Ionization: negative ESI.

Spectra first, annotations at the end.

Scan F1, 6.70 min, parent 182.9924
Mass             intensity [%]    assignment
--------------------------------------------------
67.0172          100              C4H3O- (loss of C3O5)
68.0206          3
139.0016         20
Scan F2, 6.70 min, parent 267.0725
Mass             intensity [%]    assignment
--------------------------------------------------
57.0331          4                C3H5O-
59.0125          22               C2H3O2-
71.0123          30               C3H3O2- (loss of C6H12O7)
72.9915          4                C2HO3- (loss of C7H14O6)
75.0072          13               C2H3O3- (loss of C7H12O6)
85.0276          28               C4H5O2- (loss of C5H10O7)
87.0068          12               C3H3O3- (loss of C6H12O6)
89.0224          8                C3H5O3- (loss of C6H10O6)
95.0126          5                C5H3O2- (loss of C4H12O7)
99.0069          8                C4H3O3- (loss of C5H12O6)
101.0226         1
103.0023         2                C3H3O4- (loss of C6H12O5)
113.0235         35               C5H5O3- (loss of C4H10O6)
115.0023         1
117.0181         2                C4H5O4- (loss of C5H10O5)
129.0182         2                C5H5O4- (loss of C4H10O5)
131.0333         1
175.0230         2                C6H7O6- (loss of C3H8O3)
207.0515         2
249.0619         4
267.0720         100              C9H15O9- (precursor)
Scan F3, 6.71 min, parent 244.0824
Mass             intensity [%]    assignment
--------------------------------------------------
57.0332          33               C3H5O- (loss of C7H9NO5)
71.0124          21               C3H3O2- (loss of C7H11NO4)
72.0075          4                C2H2NO2- (loss of C8H12O4)
98.0599          4
100.0391         100              C4H6NO2- (loss of C6H8O4)
101.0228         7                C4H5O3- (loss of C6H9NO3)
142.0490         60               C6H8NO3- (loss of C4H6O3)
182.0816         10               C9H12NO3- (loss of CH2O3)
244.0825         6                C10H14NO6- (precursor)
Scan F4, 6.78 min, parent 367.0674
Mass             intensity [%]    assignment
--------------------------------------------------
67.0173          3
72.9916          3
85.0277          17               C4H5O2-
111.0076         100              C5H3O3-
129.0184         5                C5H5O4-
154.9982         14
173.0074         35               C6H5O6- (loss of C10H10O4)
Scan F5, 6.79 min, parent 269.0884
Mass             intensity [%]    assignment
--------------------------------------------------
58.0045          6
59.0124          100              C2H3O2-
71.0123          81               C3H3O2- (loss of C6H14O7)
72.0072          20
72.9916          5                C2HO3- (loss of C7H16O6)
79.9554          19
83.0124          4                C4H3O2- (loss of C5H14O7)
85.0283          10               C4H5O2- (loss of C5H12O7)
89.0231          92               C3H5O3- (loss of C6H12O6)
100.0389         80
101.0226         50               C4H5O3- (loss of C5H12O6)
113.0233         17               C5H5O3- (loss of C4H12O6)
119.0342         27               C4H7O4- (loss of C5H10O5)
131.0333         16               C5H7O4- (loss of C4H10O5)
140.0185         3
149.0439         22               C5H9O5- (loss of C4H8O4)
161.0439         4
179.0555         13               C6H11O6- (loss of C3H6O3)
184.0094         4
185.0048         6
213.0356         17
241.0688         27
Scan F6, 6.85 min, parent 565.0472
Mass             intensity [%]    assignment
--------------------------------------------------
78.9572          100              O3P-
96.9682          40               H2O4P-
111.0183         9                C4H3N2O2-
138.9792         3                C2H4O5P-
158.9250         15
211.0005         5
241.0118         8
272.9580         5
323.0254         53
384.9810         3                C9H11N2O11P2- (loss of C6H12O6)
565.0518         22
Scan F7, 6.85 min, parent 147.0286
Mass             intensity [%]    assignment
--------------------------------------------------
68.9489          13
71.0125          87               C3H3O2- (loss of C2H4O3)
103.0392         10               C4H7O3- (loss of CO2)
115.0025         100              C4H3O4- (loss of CH4O)
116.0056         7
121.0035         7
147.0286         5                C5H7O5- (precursor)
Scan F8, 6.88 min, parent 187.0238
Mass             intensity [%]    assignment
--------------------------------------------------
59.0125          6                C2H3O2- (loss of C5H4O4)
65.0131          4
65.9971          3
81.0330          4                C5H5O- (loss of C2H2O5)
89.0128          5
98.0229          4
99.0434          42               C5H7O2- (loss of C2O4)
114.0551         4
115.0386         8                C5H7O3- (loss of C2O3)
116.0245         5
118.0026         5
125.0230         100              C6H5O3- (loss of CH2O3)
126.0260         4
142.0504         5
143.0333         12               C6H7O4- (loss of CO2)
145.0134         4
159.0129         9
160.0140         4
161.0093         5
187.0244         20               C7H7O6- (precursor)

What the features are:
F1 (182.9924): Ion C7H3O6-, likely [M-H]- of C7H4O6; structure open.
Chance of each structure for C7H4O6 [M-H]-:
- Chelidonic acid, O=C(O)c1cc(=O)cc(C(=O)O)o1 (12%)
- O=C(O)C=C1OC(C(=O)O)=CC1=O (in silico) (5%)
- 3-(2,5-dioxofuran-3-yl)-2-oxopropanoic acid, O=C1C=C(CC(=O)C(=O)O)C(=O)O1 (5%)
- none of these (78%)
F2 (267.0725): Ion C9H15O9-, likely [M-H]- of C9H16O9; structure open.
Chance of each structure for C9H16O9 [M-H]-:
- O=C(O)C1OC(OCC(O)CO)C(O)C(O)C1O (in silico) (6%)
- O=C(O)C1OC(C(O)C(O)CO)C(O)C(O)C1O (5%)
- O=C(O)C1OC(OC(CO)CO)C(O)C(O)C1O (in silico) (4%)
- none of these (85%)
F3 (244.0824): Ion C10H14NO6-, likely [M-H]- of C10H15NO6; structure open. Class: Carboxylic acids and derivatives.
Chance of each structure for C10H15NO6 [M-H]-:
- CC(O)(CC(=O)O)CC(=O)NC1CCOC1=O (in silico) (18%)
- none of these (82%)
F4 (367.0674): Ion C16H15O10-, likely [M-H]- of C16H16O10; structure open. Class: Carboxylic acids and derivatives.
Chance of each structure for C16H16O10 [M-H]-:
- COc1cc(C=CC(=O)OC(C(=O)O)C(CC(=O)O)C(=O)O)ccc1O (in silico) (16%)
- COc1cc(C=CC(=O)OC(=O)CC(O)(CC(=O)O)C(=O)O)ccc1O (4%)
- none of these (80%)
F5 (269.0884): Ion formula C9H17O9-; adduct and structure open.
F6 (565.0472): Uridine diphosphate glucose, C15H24N2O17P2, [M-H]-, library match (level 2). SMILES OP(=O)(OCC1OC(n2ccc(O)nc2=O)C(O)C1O)OP(=O)(O)OC1OC(CO)C(O)C(O)C1O A positional isomer or stereoisomer could give the same spectrum. Class: Nucleosides, nucleotides, and analogues / Pyrimidine nucleotides.
F7 (147.0286): Ion C5H7O5-, likely [M-H]- of C5H8O5; structure open.
Chance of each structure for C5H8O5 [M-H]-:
- 2-methoxybutanedioic acid, COC(CC(=O)O)C(=O)O (46%)
- COC(=O)C(O)CC(=O)O (4%)
- none of these (50%)
F8 (187.0238): Ion C7H7O6-, likely [M-H]- of C7H8O6; structure open.
